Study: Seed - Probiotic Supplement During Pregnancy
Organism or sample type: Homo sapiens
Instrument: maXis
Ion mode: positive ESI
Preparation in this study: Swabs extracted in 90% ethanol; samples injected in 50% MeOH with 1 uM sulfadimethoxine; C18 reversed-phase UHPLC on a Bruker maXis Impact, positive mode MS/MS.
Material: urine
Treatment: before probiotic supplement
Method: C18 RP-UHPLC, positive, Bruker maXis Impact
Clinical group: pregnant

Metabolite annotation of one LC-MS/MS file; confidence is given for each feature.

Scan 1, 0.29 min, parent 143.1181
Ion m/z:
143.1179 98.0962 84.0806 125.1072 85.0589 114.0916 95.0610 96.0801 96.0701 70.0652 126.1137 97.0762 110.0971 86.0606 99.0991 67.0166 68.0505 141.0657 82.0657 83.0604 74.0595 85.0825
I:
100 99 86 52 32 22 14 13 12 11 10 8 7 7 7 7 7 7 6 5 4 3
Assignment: Composition C7H15N2O+; not identified further.
Peaks: 143.1179 C7H15N2O+ precursor; 125.1072 C7H13N2+ loss of H2O; 114.0916 C6H12NO+ loss of CH3N; 98.0962 C6H12N+ loss of CH3NO; 97.0762 C5H9N2+ loss of C2H6O; 96.0801 C6H10N+ loss of CH5NO; 95.0610 C5H7N2+ loss of C2H8O; 84.0806 C5H10N+ loss of C2H5NO; 83.0604 C4H7N2+ loss of C3H8O; 82.0657 C5H8N+ loss of C2H7NO; 74.0595 C3H8NO+ loss of C4H7N; 70.0652 C4H8N+ loss of C3H7NO; 68.0505 C4H6N+ loss of C3H9NO

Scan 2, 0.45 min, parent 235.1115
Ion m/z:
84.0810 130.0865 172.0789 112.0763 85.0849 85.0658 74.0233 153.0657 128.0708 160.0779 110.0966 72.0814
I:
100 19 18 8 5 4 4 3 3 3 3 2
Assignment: Likely formula C9H18N2O3S ([M+H]+, ion C9H19N2O3S+). Likely class: Carboxylic acids and derivatives.
Peaks: 172.0789 C8H14NOS+ loss of CH5NO2; 130.0865 C6H12NO2+; 112.0763 C6H10NO+; 85.0658 C5H9O+; 84.0810 C5H10N+

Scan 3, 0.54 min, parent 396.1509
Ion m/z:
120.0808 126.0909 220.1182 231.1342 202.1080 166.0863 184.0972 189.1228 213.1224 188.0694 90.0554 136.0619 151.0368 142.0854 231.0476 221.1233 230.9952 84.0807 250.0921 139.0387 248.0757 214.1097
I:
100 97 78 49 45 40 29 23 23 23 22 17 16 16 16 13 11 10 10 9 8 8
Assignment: Likely formula C15H25NO11 ([M+H]+, ion C15H26NO11+).
Peaks: 250.0921 C9H16NO7+; 220.1182 C9H18NO5+; 202.1080 C9H16NO4+; 184.0972 C9H14NO3+; 166.0863 C9H12NO2+; 139.0387 C7H7O3+; 126.0909 C7H12NO+; 120.0808 C8H10N+; 90.0554 C3H8NO2+; 84.0807 C5H10N+
Chance of each structure for C15H25NO11 [M+H]+: CC(C)(CO)C(O)C(=O)NCCC(=O)OC1OC(C(=O)O)C(O)C(O)C1O (in silico): 17%; something else: 83%

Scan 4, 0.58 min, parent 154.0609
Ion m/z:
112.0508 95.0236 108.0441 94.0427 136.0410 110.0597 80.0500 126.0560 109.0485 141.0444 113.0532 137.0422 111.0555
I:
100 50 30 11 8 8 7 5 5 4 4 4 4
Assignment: Likely formula C6H7N3O2 ([M+H]+, ion C6H8N3O2+).
Peaks: 112.0508 C4H6N3O+ loss of C2H2O; 95.0236 C4H3N2O+ loss of C2H5NO; 80.0500 C5H6N+ loss of CH2N2O2
Chance of each structure for C6H7N3O2 [M+H]+: N-(2-oxo-1H-pyrimidin-6-yl)acetamide, CC(=O)Nc1ccnc(=O)[nH]1: 49%; 1-acetyl-4-aminopyrimidin-2-one, CC(=O)n1ccc(N)nc1=O: 3%; something else: 48%

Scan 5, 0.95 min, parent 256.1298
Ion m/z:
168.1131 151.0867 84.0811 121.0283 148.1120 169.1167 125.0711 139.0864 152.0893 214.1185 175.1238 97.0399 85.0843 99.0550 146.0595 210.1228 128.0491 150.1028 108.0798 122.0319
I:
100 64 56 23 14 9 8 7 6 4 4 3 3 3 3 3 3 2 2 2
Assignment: Likely formula C11H17N3O4 ([M+H]+, ion C11H18N3O4+). Likely class: Carboxylic acids and derivatives.
Peaks: 214.1185 C9H16N3O3+ loss of C2H2O; 168.1131 C8H14N3O+ loss of C3H4O3; 151.0867 C8H11N2O+; 148.1120 C10H14N+; 139.0864 C7H11N2O+; 125.0711 C6H9N2O+; 121.0283 C7H5O2+; 84.0811 C5H10N+
Chance of each structure for C11H17N3O4 [M+H]+: CC(=O)NC(CCCCNC(=O)CC#N)C(=O)O (in silico): 20%; [C-]#[N+]CC(=O)NCCCCC(NC(C)=O)C(=O)O (in silico): 3%; something else: 77%

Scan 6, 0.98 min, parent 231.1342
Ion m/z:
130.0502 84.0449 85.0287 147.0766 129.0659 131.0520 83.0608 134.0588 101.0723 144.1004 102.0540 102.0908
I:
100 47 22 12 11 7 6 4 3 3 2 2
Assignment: Likely formula C10H18N2O4 ([M+H]+, ion C10H19N2O4+).
Peaks: 147.0766 C5H11N2O3+ loss of C5H8O; 130.0502 C5H8NO3+; 129.0659 C5H9N2O2+; 85.0287 C4H5O2+; 84.0449 C4H6NO+; 83.0608 C4H7N2+
Chance of each structure for C10H18N2O4 [M+H]+: valerylglutamine, CCCCC(=O)NC(CCC(N)=O)C(=O)O: 21%; isovalerylglutamine, CC(C)CC(=O)NC(CCC(N)=O)C(=O)O: 6%; something else: 73%

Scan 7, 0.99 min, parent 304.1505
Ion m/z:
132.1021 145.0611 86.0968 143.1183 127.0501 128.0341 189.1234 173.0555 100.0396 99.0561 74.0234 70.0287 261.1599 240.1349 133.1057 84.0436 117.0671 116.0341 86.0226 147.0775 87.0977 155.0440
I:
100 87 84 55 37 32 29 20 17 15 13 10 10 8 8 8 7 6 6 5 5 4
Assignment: Likely formula C12H21N3O6 ([M+H]+, ion C12H22N3O6+). Likely class: Polypeptides.
Peaks: 240.1349 C11H18N3O3+ loss of CH2O2 + H2O; 189.1234 C8H17N2O3+; 173.0555 C6H9N2O4+; 147.0775 C5H11N2O3+; 145.0611 C5H9N2O3+; 143.1183 C7H15N2O+; 132.1021 C6H14NO2+; 128.0341 C5H6NO3+; 127.0501 C5H7N2O2+; 116.0341 C4H6NO3+; 100.0396 C4H6NO2+; 99.0561 C4H7N2O+; 86.0968 C5H12N+; 84.0436 C4H6NO+; 74.0234 C2H4NO2+; 70.0287 C3H4NO+
Chance of each structure for C12H21N3O6 [M+H]+: Asp-Gly-Leu, CC(C)CC(NC(=O)CNC(=O)C(N)CC(=O)O)C(=O)O: 16%; Asp-Gly-Ile, CCC(C)C(NC(=O)CNC(=O)C(N)CC(=O)O)C(=O)O: 9%; something else: 75%

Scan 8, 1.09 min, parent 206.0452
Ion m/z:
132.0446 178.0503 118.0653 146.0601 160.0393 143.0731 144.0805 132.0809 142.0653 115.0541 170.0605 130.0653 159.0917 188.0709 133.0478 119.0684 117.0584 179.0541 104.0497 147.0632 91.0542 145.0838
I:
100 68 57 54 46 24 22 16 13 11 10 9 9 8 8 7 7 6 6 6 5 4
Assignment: Likely formula C10H7NO4 ([M+H]+, ion C10H8NO4+).
Peaks: 178.0503 C9H8NO3+ loss of CO; 160.0393 C9H6NO2+ loss of CH2O2; 132.0446 C8H6NO+ loss of C2H2O3; 118.0653 C8H8N+ loss of C2O4; 115.0541 C9H7+ loss of CHNO4; 104.0497 C7H6N+; 91.0542 C7H7+
Chance of each structure for C10H7NO4 [M+H]+: xanthurenic acid, O=C(O)c1cc(O)c2cccc(O)c2n1: 24%; 3-hydroxykynurenic acid, O=C(O)c1[nH]c2ccccc2c(=O)c1O: 3%; something else: 73%

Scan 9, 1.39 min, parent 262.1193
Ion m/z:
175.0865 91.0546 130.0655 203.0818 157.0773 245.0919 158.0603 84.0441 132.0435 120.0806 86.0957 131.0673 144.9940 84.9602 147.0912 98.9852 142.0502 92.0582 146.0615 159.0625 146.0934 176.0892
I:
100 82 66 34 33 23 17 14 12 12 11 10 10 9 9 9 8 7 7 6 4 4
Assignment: Composition C13H16N3O3+; not identified further.
Peaks: 245.0919 C13H13N2O3+ loss of NH3; 203.0818 C11H11N2O2+ loss of C2H5NO; 175.0865 C10H11N2O+ loss of C3H5NO2; 158.0603 C10H8NO+; 157.0773 C10H9N2+; 147.0912 C9H11N2+; 146.0934 C5H12N3O2+; 142.0502 C6H8NO3+; 130.0655 C9H8N+; 120.0806 C8H10N+; 91.0546 C7H7+; 86.0957 C5H12N+; 84.0441 C4H6NO+
Chance of each structure for C13H12N2O3 [M+NH4]+: 1-acetyl-3-benzylidenepiperazine-2,5-dione, CC(=O)N1CC(=O)NC(=Cc2ccccc2)C1=O: 15%; something else: 85%

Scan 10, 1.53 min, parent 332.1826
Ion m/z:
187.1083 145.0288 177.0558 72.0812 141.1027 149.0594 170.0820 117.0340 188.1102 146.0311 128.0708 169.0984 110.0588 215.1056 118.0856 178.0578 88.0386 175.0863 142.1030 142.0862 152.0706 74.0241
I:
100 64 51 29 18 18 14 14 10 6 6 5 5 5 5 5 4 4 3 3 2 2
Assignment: Likely formula C14H25N3O6 ([M+H]+, ion C14H26N3O6+).
Peaks: 187.1083 C8H15N2O3+; 177.0558 C10H9O3+; 170.0820 C8H12NO3+; 169.0984 C8H13N2O2+; 149.0594 C9H9O2+; 145.0288 C9H5O2+; 141.1027 C7H13N2O+; 128.0708 C6H10NO2+; 118.0856 C5H12NO2+; 117.0340 C8H5O+; 88.0386 C3H6NO2+; 72.0812 C4H10N+
Chance of each structure for C14H25N3O6 [M+H]+: CC(C)C(NC(=O)C(NC(=O)CC(N)C(=O)O)C(C)C)C(=O)O (in silico): 14%; Asp-Val-Val, CC(C)C(NC(=O)C(NC(=O)C(N)CC(=O)O)C(C)C)C(=O)O: 12%; something else: 74%

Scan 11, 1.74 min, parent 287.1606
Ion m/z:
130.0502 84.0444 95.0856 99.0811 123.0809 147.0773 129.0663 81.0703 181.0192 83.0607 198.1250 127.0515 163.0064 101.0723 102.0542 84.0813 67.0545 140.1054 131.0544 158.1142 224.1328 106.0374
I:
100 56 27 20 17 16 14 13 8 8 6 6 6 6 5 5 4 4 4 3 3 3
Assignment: Likely formula C13H22N2O5 ([M+H]+, ion C13H23N2O5+). Likely class: Carboxylic acids and derivatives.
Peaks: 147.0773 C5H11N2O3+; 130.0502 C5H8NO3+; 129.0663 C5H9N2O2+; 123.0809 C8H11O+; 102.0542 C4H8NO2+; 99.0811 C6H11O+; 95.0856 C7H11+; 84.0813 C5H10N+; 84.0444 C4H6NO+; 83.0607 C4H7N2+; 81.0703 C6H9+; 67.0545 C5H7+

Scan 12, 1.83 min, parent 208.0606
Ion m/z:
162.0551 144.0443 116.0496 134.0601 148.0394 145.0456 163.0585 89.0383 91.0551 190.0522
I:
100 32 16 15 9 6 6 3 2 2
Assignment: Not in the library, but it fragments like (2-oxo-2,3-dihydro-1H-indol-3-yl)acetic acid (O=C(O)CC1C(O)=Nc2ccccc21) offset by +15.9949 = +O. 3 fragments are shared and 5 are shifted. So [M+H]+ of C10H9NO4. Most simply an extra oxygen (hydroxylated or oxidized form), position undetermined. Treat the relationship as a lead only.
Peaks: 162.0551 C9H8NO2+ loss of CH2O2; 148.0394 C8H6NO2+ loss of C2H4O2; 144.0443 C9H6NO+ loss of CH2O2 + H2O; 134.0601 C8H8NO+ loss of C2H2O3; 91.0551 C7H7+

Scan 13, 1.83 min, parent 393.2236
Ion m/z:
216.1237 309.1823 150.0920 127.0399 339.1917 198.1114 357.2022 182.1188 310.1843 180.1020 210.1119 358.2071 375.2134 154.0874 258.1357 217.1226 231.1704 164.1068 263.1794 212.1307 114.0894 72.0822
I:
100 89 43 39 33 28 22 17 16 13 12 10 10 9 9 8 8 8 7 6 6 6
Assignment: Likely formula C17H32N2O8 ([M+H]+, ion C17H33N2O8+). Likely class: Carboxylic acids and derivatives.
Peaks: 375.2134 C17H31N2O7+ loss of H2O; 357.2022 C17H29N2O6+ loss of 2 H2O; 339.1917 C17H27N2O5+ loss of 3 H2O; 309.1823 C16H25N2O4+ loss of CH8O4; 231.1704 C11H23N2O3+; 217.1226 C14H17O2+; 216.1237 C10H18NO4+; 210.1119 C11H16NO3+; 182.1188 C10H16NO2+; 180.1020 C10H14NO2+; 164.1068 C10H14NO+; 154.0874 C8H12NO2+; 150.0920 C9H12NO+; 127.0399 C6H7O3+

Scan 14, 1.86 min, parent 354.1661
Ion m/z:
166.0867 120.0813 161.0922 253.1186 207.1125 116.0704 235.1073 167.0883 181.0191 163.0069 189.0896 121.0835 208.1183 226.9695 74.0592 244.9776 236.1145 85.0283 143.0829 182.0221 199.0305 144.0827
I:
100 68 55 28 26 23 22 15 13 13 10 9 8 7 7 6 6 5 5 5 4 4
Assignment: Likely formula C16H23N3O6 ([M+H]+, ion C16H24N3O6+). Likely class: Polypeptides.
Peaks: 253.1186 C12H17N2O4+; 235.1073 C12H15N2O3+; 207.1125 C11H15N2O2+; 166.0867 C9H12NO2+; 161.0922 C6H13N2O3+; 120.0813 C8H10N+; 116.0704 C5H10NO2+; 85.0283 C4H5O2+; 74.0592 C3H8NO+
Chance of each structure for C16H23N3O6 [M+H]+: Thr-Ser-Phe, CC(O)C(N)C(=O)NC(CO)C(=O)NC(Cc1ccccc1)C(=O)O: 51%; something else: 49%

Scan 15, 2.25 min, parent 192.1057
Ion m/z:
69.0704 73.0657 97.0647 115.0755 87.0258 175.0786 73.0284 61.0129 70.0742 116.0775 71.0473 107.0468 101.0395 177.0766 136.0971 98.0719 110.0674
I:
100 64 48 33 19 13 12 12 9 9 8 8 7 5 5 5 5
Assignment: Composition C8H18NO2S+; not identified further.
Peaks: 175.0786 C8H15O2S+ loss of NH3; 115.0755 C6H11O2+ loss of C2H7NS; 97.0647 C6H9O+ loss of C2H9NOS; 87.0258 C4H7S+; 73.0657 C4H9O+; 73.0284 C3H5O2+; 69.0704 C5H9+

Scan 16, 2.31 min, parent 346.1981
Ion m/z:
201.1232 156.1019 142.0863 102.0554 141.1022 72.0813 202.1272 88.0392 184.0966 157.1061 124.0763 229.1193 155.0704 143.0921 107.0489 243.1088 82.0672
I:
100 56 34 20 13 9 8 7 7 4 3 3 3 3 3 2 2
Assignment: Likely formula C15H27N3O6 ([M+H]+, ion C15H28N3O6+). Likely class: Polypeptides.
Peaks: 201.1232 C9H17N2O3+; 184.0966 C9H14NO3+; 156.1019 C8H14NO2+; 142.0863 C7H12NO2+; 141.1022 C7H13N2O+; 102.0554 C4H8NO2+; 88.0392 C3H6NO2+; 72.0813 C4H10N+
Chance of each structure for C15H27N3O6 [M+H]+: COC(=O)CC(N)C(=O)NC(C(=O)NC(C(=O)O)C(C)C)C(C)C (in silico): 7%; Asp-Leu-Val, CC(C)CC(NC(=O)C(N)CC(=O)O)C(=O)NC(C(=O)O)C(C)C: 3%; something else: 90%

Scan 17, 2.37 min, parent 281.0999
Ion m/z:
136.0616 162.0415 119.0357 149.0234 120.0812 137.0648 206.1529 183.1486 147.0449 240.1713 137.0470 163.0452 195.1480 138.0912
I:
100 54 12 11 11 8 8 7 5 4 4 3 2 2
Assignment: Likely formula C10H12N6O4 ([M+H]+, ion C10H13N6O4+).
Peaks: 162.0415 C6H4N5O+; 119.0357 C5H3N4+

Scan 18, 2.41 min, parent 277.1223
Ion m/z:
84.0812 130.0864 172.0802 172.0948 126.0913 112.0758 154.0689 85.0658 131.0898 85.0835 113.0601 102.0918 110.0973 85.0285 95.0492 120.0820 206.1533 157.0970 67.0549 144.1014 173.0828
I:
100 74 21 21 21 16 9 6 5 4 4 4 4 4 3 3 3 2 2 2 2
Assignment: Likely formula C11H20N2O4S ([M+H]+, ion C11H21N2O4S+). Likely class: Carboxylic acids and derivatives.
Peaks: 172.0802 C8H14NOS+; 154.0689 C8H12NS+; 130.0864 C6H12NO2+; 126.0913 C7H12NO+; 112.0758 C6H10NO+; 85.0658 C5H9O+; 84.0812 C5H10N+
Chance of each structure for C11H20N2O4S [M+H]+: CC(=O)NC(CCCCNC(=O)CCS)C(=O)O (in silico): 14%; something else: 86%

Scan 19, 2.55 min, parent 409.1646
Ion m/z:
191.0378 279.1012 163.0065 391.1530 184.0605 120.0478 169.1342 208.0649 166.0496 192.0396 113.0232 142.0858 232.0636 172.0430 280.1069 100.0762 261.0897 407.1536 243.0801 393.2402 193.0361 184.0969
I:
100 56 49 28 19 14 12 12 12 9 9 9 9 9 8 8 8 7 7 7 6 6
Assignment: Likely formula C16H28N2O8S ([M+H]+, ion C16H29N2O8S+).
Peaks: 391.1530 C16H27N2O7S+ loss of H2O; 279.1012 C10H19N2O5S+; 243.0801 C10H15N2O3S+; 232.0636 C9H14NO4S+; 208.0649 C7H14NO4S+; 191.0378 C7H11O4S+; 184.0969 C9H14NO3+; 184.0605 C8H10NO4+; 172.0430 C7H10NO2S+; 169.1342 C9H17N2O+; 166.0496 C8H8NO3+; 163.0065 C5H7O4S+; 142.0858 C7H12NO2+; 120.0478 C4H10NOS+; 113.0232 C5H5O3+; 100.0762 C5H10NO+

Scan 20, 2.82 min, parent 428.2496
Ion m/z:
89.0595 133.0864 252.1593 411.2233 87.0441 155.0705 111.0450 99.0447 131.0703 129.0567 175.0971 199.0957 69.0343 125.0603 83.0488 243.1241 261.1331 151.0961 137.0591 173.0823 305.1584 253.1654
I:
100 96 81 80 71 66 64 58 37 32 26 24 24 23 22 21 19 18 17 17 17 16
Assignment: Composition C18H38NO10+; not identified further.
Peaks: 411.2233 C18H35O10+ loss of NH3; 175.0971 C8H15O4+; 155.0705 C8H11O3+; 151.0961 C6H15O4+; 137.0591 C8H9O2+; 133.0864 C6H13O3+; 131.0703 C6H11O3+; 125.0603 C7H9O2+; 111.0450 C6H7O2+; 99.0447 C5H7O2+; 89.0595 C4H9O2+; 87.0441 C4H7O2+; 83.0488 C5H7O+; 69.0343 C4H5O+

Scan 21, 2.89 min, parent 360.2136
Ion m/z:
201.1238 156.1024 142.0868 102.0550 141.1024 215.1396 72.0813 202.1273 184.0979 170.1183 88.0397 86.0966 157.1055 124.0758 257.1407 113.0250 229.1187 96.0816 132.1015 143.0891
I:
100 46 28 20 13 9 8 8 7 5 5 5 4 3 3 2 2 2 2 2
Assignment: Likely formula C16H29N3O6 ([M+H]+, ion C16H30N3O6+).
Peaks: 215.1396 C10H19N2O3+; 201.1238 C9H17N2O3+; 184.0979 C9H14NO3+; 170.1183 C9H16NO2+; 156.1024 C8H14NO2+; 142.0868 C7H12NO2+; 141.1024 C7H13N2O+; 102.0550 C4H8NO2+; 88.0397 C3H6NO2+; 86.0966 C5H12N+; 72.0813 C4H10N+

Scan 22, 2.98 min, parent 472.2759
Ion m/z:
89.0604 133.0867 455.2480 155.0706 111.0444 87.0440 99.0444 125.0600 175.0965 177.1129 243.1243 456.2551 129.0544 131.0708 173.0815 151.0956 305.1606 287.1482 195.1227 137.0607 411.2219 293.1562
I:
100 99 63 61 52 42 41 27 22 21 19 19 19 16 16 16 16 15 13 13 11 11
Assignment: Likely formula C20H38O11 ([M+NH4]+, ion C20H42NO11+).
Peaks: 411.2219 C18H35O10+ loss of C2H7NO; 195.1227 C8H19O5+; 177.1129 C8H17O4+; 175.0965 C8H15O4+; 173.0815 C8H13O4+; 155.0706 C8H11O3+; 137.0607 C8H9O2+; 133.0867 C6H13O3+; 131.0708 C6H11O3+; 129.0544 C6H9O3+; 125.0600 C7H9O2+; 111.0444 C6H7O2+; 99.0444 C5H7O2+; 89.0604 C4H9O2+; 87.0440 C4H7O2+
Chance of each structure for C20H38O11 [M+NH4]+: OCCOCCOCCOCCOC1COC2C(OCCOCCOCCO)COC12 (in silico): 12%; OCCOCCOCCOCCOC=COC=COCCOCCOCCOCCO (in silico): 3%; something else: 85%

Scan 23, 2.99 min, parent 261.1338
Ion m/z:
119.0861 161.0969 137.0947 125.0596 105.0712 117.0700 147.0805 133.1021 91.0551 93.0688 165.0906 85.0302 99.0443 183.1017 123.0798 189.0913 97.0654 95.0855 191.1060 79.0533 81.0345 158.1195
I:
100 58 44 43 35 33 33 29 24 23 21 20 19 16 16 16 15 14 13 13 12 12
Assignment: Likely formula C12H20O6 ([M+H]+, ion C12H21O6+).
Peaks: 189.0913 C12H13O2+ loss of H8O4; 183.1017 C10H15O3+ loss of C2H6O3; 165.0906 C10H13O2+ loss of C2H8O4; 161.0969 C11H13O+; 147.0805 C10H11O+; 133.1021 C10H13+; 125.0596 C7H9O2+; 123.0798 C8H11O+; 119.0861 C9H11+; 117.0700 C9H9+; 99.0443 C5H7O2+; 97.0654 C6H9O+; 95.0855 C7H11+; 91.0551 C7H7+; 81.0345 C5H5O+

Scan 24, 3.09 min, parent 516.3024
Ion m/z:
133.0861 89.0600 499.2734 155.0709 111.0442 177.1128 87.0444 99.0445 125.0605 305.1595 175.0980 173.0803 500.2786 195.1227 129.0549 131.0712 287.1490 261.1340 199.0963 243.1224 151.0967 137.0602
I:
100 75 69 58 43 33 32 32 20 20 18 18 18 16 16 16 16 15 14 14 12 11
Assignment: Likely formula C22H42O12 ([M+NH4]+, ion C22H46NO12+).
Peaks: 261.1340 C12H21O6+; 243.1224 C12H19O5+; 199.0963 C10H15O4+; 195.1227 C8H19O5+; 177.1128 C8H17O4+; 173.0803 C8H13O4+; 155.0709 C8H11O3+; 151.0967 C6H15O4+; 137.0602 C8H9O2+; 133.0861 C6H13O3+; 131.0712 C6H11O3+; 129.0549 C6H9O3+; 125.0605 C7H9O2+; 111.0442 C6H7O2+; 99.0445 C5H7O2+; 89.0600 C4H9O2+; 87.0444 C4H7O2+
Chance of each structure for C22H42O12 [M+NH4]+: OCCOCCOCCOCCOC1COC2C(OCCOCCOCCOCCO)COC12: 35%; O=C(CCCCC(=O)OCCOCCOCCOCCO)OCCOCCOCCOCCO: 16%; something else: 49%

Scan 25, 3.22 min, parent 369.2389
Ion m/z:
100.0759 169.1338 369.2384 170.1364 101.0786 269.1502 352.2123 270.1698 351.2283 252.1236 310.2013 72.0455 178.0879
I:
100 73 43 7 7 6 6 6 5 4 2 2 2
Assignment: Tentative composition C19H33N2O5+.
Peaks: 369.2384 C19H33N2O5+ precursor; 352.2123 C19H30NO5+ loss of NH3; 351.2283 C19H31N2O4+ loss of H2O; 270.1698 C14H24NO4+ loss of C5H9NO; 269.1502 C13H21N2O4+; 169.1338 C9H17N2O+; 100.0759 C5H10NO+
